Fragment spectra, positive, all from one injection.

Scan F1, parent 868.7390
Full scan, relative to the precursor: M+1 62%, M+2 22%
over 10%: 596.487 [C35H66NO6+] 595.468 [C39H63O4+] 574.488 573.484 [C37H65O4+] 261.215
up to 10%: 852.683 851.733 851.695 597.491 597.468 596.463 [C38H62NO4+] 595.419 575.533 575.489 573.268 572.475 336.262 313.267 274.232 259.211 239.247 173.140 163.143 143.083 135.109 131.089 121.100 105.070
Result: Lipid: TG 52:6 (C55H94O6, [M+NH4]+). Retention 7.8 min. Energy setting: 20.

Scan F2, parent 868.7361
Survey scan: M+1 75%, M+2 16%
over 10%: 868.743 [precursor] 851.694 597.466 596.475 595.460 574.501 [C33H68NO6+] 573.485 [C37H65O4+]
up to 10%: 852.741 852.701 [C54H94NO6+] 762.010 602.520 602.490 598.455 595.491 [C36H67O6+] 593.291 593.254 592.292 577.528 575.479 571.472 [C37H63O4+] 567.465 510.460 341.304 [C21H41O3+] 317.253 261.210 147.113 133.105 109.099
Result: Ion formula probably C55H98NO6+. Retention 7.8 min. Energy setting: 20.

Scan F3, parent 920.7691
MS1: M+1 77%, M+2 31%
over 10%: 904.741 [C58H98NO6+] 903.756 903.717 627.529 626.524 625.521 [C41H69O4+] 624.515 [C37H70NO6+] 623.510 598.497 597.490 [C39H65O4+] 597.465 596.495 596.463 595.481 595.461 573.199 289.262 145.101 [C11H13+] 131.084
up to 10%: 905.746 558.472 [C32H64NO6+] 261.226 261.215 161.138 136.121 135.116 130.062 109.103
Result: Composition C59H102NO6+; not identified further. Class: Glycerolipids. Confidence 0.96. Retention 7.9 min. Energy setting: 20.

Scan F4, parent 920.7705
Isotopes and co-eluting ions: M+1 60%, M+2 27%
over 10%: 920.761 [precursor] 903.751 626.522 625.518 [C41H69O4+] 623.513 623.476 597.474 596.477 595.462 263.232 261.231 133.103 121.100
up to 10%: 904.775 904.733 [C58H98NO6+] 777.555 639.479 624.495 [C40H66NO4+] 599.521 598.510 595.876 335.255 287.242 243.210 [C18H27+] 197.135 173.130 137.132 [C10H17+] 109.101 [C8H13+]
Result: Composition C59H102NO6+; not identified further. Class: Glycerolipids. Confidence 0.99. Retention 7.9 min. Energy setting: 20.

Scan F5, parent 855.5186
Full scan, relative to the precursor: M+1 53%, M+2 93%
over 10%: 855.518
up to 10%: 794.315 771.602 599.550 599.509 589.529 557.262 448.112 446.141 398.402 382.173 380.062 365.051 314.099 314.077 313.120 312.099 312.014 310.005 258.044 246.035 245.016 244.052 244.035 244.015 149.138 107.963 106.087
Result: No annotation. Retention 7.9 min. Energy setting: 20.

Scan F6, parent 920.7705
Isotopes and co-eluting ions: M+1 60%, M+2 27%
over 10%: 920.774 [precursor] 904.777 903.733 626.530 [C37H72NO6+] 625.503 623.512 623.488 597.488 [C39H65O4+] 595.476 [C39H63O4+] 569.495 [C38H65O3+] 261.233 261.219 161.134 159.116 [C12H15+] 147.117 [C11H15+]
up to 10%: 903.772 643.540 [C45H71O2+] 627.535 627.280 625.599 625.566 [C46H73+] 598.486 [C38H64NO4+] 597.506 [C36H69O6+] 595.429 485.002 187.156 145.097 121.100
Result: Composition C59H102NO6+; not identified further. Class: Glycerolipids. Confidence 0.95. Retention 7.9 min. Energy setting: 20.

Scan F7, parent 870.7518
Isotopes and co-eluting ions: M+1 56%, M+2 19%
over 10%: 870.743 853.742 601.501 600.491 599.499 [C39H67O4+] 593.272 575.497 574.491 573.478 571.457 533.248
up to 10%: 855.731 853.867 840.700 [C53H94NO6+] 600.525 597.477 594.282 594.099 576.499 573.532 573.436 572.449 282.224 [C20H28N+] 261.218 245.222 177.162 147.121 109.096
Result: Composition C55H100NO6+; not identified further. Class: Glycerolipids. Confidence 0.98. Retention 8.0 min. Energy setting: 20.

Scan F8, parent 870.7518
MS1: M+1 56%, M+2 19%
over 10%: 870.759 [precursor] 854.726 [C54H96NO6+] 853.734 [C55H97O6+] 601.505 600.507 599.497 598.485 [C38H64NO4+] 597.494 594.295 593.281 576.512 575.498 [C37H67O4+] 574.490 573.489 [C37H65O4+] 572.473 571.474 [C37H63O4+] 533.250
up to 10%: 773.496 592.274 499.431 [C30H59O5+] 491.209 313.280 311.264 264.246 261.229 261.214 109.104 107.086 [C8H11+]
Result: Composition C55H100NO6+; not identified further. Class: Glycerolipids. Confidence 0.99. Retention 8.0 min. Energy setting: 20.

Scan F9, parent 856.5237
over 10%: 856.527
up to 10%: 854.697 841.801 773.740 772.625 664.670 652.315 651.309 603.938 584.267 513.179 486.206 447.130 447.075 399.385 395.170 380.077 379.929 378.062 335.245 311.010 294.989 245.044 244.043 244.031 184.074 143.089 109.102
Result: Unassigned. Retention 8.0 min. Energy setting: 20.

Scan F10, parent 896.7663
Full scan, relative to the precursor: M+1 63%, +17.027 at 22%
over 10%: 896.767 [precursor] 879.744 [C57H99O6+] 601.518 [C39H69O4+] 600.507 599.504 [C39H67O4+]
up to 10%: 880.771 880.724 602.511 598.488 597.487 [C39H65O4+] 337.278 263.238 [C18H31O+] 261.224 245.228 175.150 149.134 123.109
Result: [M+NH4]+ of TG 54:6, C57H98O6 (rule-based lipid annotation). Only the total of carbons and double bonds is known. Retention 8.0 min. Energy setting: 20.

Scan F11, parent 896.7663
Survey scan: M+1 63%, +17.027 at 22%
over 10%: 896.769 [precursor] 880.744 [C56H98NO6+] 879.739 [C57H99O6+] 601.508 600.503 599.502 [C39H67O4+]
up to 10%: 602.526 598.488 597.491 [C39H65O4+] 597.467 337.273 [C21H37O3+] 319.270 263.235 [C18H31O+] 261.220 245.226 163.156 135.115 133.102 123.117 109.102
Result: Composition C57H102NO6+; not identified further. Class: Glycerolipids. Confidence 1.00. Retention 8.0 min. Energy setting: 20.

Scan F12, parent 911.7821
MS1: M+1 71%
over 10%: 894.751 [C57H100NO6+] 853.760 [C56H101O5+] 622.240 615.498 [C39H67O5+] 614.502 467.394 385.275 [C25H37O3+] 337.280 262.227 205.191 [C10H25N2O2+] 135.121 125.132 [C9H17+]
Result: Composition C57H103N2O6+; not identified further. Another ion of the same compound would help confirm this. Confidence 0.94. Retention 8.0 min. Energy setting: 20.

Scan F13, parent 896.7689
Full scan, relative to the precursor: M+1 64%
over 10%: 896.767 [precursor] 880.749 879.739 [C57H99O6+] 602.519 601.516 [C39H69O4+] 600.505 599.501 [C39H67O4+] 597.488 [C39H65O4+]
up to 10%: 881.737 862.748 861.722 673.550 598.489 339.282 337.274 263.238 [C18H31O+] 261.226 261.214 245.228 149.134 147.117 135.116 123.117 109.102
Result: Level 3: TG 54:6 | C57H98O6 | [M+NH4]+. Retention 8.1 min. Energy setting: 20.

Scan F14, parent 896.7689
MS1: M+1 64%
over 10%: 896.771 [precursor] 880.744 [C56H98NO6+] 879.741 [C57H99O6+] 602.520 601.516 [C39H69O4+] 600.507 599.503 [C39H67O4+] 598.489 597.486 [C39H65O4+]
up to 10%: 881.738 879.782 861.727 603.532 337.272 263.234 261.223 [C18H29O+] 245.229 175.149 149.132 135.119 133.103 123.118 121.104 109.102
Result: Level 3: TG 54:6 | C57H98O6 | [M+NH4]+. Retention 8.1 min. Energy setting: 20.

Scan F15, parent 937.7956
over 10%: 937.789 [precursor] 879.790 [C57H103N2O4+] 382.657 326.794 261.216 [C13H29N2O3+] 233.188 [C16H25O+] 229.185 193.112
Result: Composition C59H105N2O6+; not identified further. Another ion of the same compound would help confirm this. Confidence 0.96. Retention 8.1 min. Energy setting: 20.

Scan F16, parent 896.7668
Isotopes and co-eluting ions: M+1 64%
over 10%: 896.768 [precursor] 880.741 [C56H98NO6+] 879.739 [C57H99O6+] 602.524 601.518 [C39H69O4+] 600.507 599.501 [C39H67O4+] 598.490 597.488 [C39H65O4+] 261.219 [C18H29O+]
up to 10%: 881.745 861.731 603.534 [C39H71O4+] 339.281 337.272 [C21H37O3+] 317.246 [C21H33O2+] 265.252 [C18H33O+] 263.239 245.218 163.149 149.132 147.118 137.133 [C10H17+] 135.119 133.103 123.116 121.102 109.104
Result: [M+NH4]+ of TG 54:6, C57H98O6 (rule-based lipid annotation). Sum composition; the individual chains are not resolved. Retention 8.1 min. Energy setting: 20.

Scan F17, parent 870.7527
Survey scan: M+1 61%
over 10%: 870.752 [precursor] 853.717 853.676 598.484 [C38H64NO4+] 597.498 597.476 593.280 576.540 576.506 575.510 575.482 574.490 574.469 573.486 [C37H65O4+] 313.271 [C19H37O3+] 261.221 [C18H29O+] 133.101 [C10H13+]
up to 10%: 854.836 854.710 764.733 [C52H94NO2+] 534.255 533.254 317.244 263.228 245.226 [C18H29+] 141.129 121.100 105.069 [C8H9+]
Result: Composition C55H100NO6+; not identified further. Class: Glycerolipids. Confidence 0.99. Retention 8.1 min. Energy setting: 20.

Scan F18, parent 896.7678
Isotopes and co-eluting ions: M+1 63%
over 10%: 896.766 [precursor] 880.744 [C56H98NO6+] 879.747 [C57H99O6+] 602.521 601.517 [C39H69O4+] 600.506 599.501 [C39H67O4+] 598.490 597.486 [C39H65O4+] 261.221 [C18H29O+]
up to 10%: 881.738 603.520 601.465 339.289 [C21H39O3+] 337.274 [C21H37O3+] 335.258 317.244 265.254 [C18H33O+] 263.240 263.228 163.143 149.136 135.118 133.103 123.118 [C9H15+] 121.102 109.102 109.091
Result: triacylglycerol; TG 54:6; C57H98O6; [M+NH4]+. Sum composition; the individual chains are not resolved. Retention 8.1 min. Energy setting: 20.

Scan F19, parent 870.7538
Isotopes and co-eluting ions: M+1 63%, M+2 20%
over 10%: 855.734 854.745 853.733 [C55H97O6+] 853.699 598.502 [C35H68NO6+] 597.484 [C39H65O4+] 593.280 576.498 [C36H66NO4+] 575.504 [C37H67O4+] 574.499 574.469 573.482 533.241 313.283 303.239 263.238 [C18H31O+] 262.232 261.223 [C18H29O+] 121.102
up to 10%: 593.299 576.528 533.263 267.267 [C18H35O+] 264.241 245.234 239.241 123.116 [C9H15+] 111.123
Result: Composition C55H100NO6+; not identified further. Class: Glycerolipids. Confidence 0.98. Retention 8.1 min. Energy setting: 20.

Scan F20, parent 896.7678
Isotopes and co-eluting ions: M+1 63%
over 10%: 896.775 [precursor] 880.743 [C56H98NO6+] 879.751 602.522 601.515 [C39H69O4+] 600.501 [C38H66NO4+] 599.502 [C39H67O4+] 598.487 597.487 [C39H65O4+] 261.223 [C18H29O+]
up to 10%: 881.761 880.780 861.733 603.531 [C39H71O4+] 598.513 523.468 339.281 317.252 265.253 [C18H33O+] 263.238 [C18H31O+] 260.188 163.148 149.133 [C11H17+] 147.116 [C11H15+] 135.116 123.118 121.105 109.100
Result: Composition C57H102NO6+; not identified further. Class: Glycerolipids. Confidence 1.00. Retention 8.1 min. Energy setting: 20.

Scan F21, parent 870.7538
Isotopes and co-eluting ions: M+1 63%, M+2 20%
over 10%: 870.745 [precursor] 854.724 [C54H96NO6+] 853.743 603.532 [C39H71O4+] 598.495 597.502 597.476 593.286 593.260 577.525 575.502 [C37H67O4+] 574.495 573.488 [C37H65O4+] 533.264 335.257 [C21H35O3+] 317.250 261.222 [C18H29O+]
up to 10%: 853.702 592.279 576.516 [C33H70NO6+] 569.474 [C34H65O6+] 534.250 380.955 318.259 175.145 165.165 [C12H21+] 147.115 [C11H15+] 123.121
Result: Composition C55H100NO6+; not identified further. Class: Glycerolipids. Confidence 0.95. Retention 8.1 min. Energy setting: 20.

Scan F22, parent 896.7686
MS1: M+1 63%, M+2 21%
over 10%: 896.768 [precursor] 880.727 879.750 602.527 601.520 [C39H69O4+] 600.505 599.503 [C39H67O4+] 598.503 [C35H68NO6+] 598.468 597.486 [C39H65O4+] 121.102
up to 10%: 881.746 880.778 603.521 339.294 263.238 [C18H31O+] 262.213 261.231 261.219 [C18H29O+] 259.198 245.229 243.214 149.133 [C11H17+] 137.137 135.120 133.104 109.102 [C8H13+] 107.091
Result: Composition C57H102NO6+; not identified further. Class: Glycerolipids. Confidence 1.00. Retention 8.1 min. Energy setting: 20.

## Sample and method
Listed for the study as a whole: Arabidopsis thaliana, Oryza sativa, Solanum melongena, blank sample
Mass spectrometer: Waters XEVO-G2QTOF
Data set: A lipidome atlas in MS-DIAL 4 (Plants study)
